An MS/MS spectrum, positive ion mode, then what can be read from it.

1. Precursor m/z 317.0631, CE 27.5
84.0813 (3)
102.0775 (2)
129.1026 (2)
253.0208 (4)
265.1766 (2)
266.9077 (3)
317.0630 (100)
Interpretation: No annotation.

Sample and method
Study organism: Hemerocallis fulva
Instrument: Q Exactive
Project: Reference metabolome of Hemerocallis fulva, several tissues, redundant spectra removed
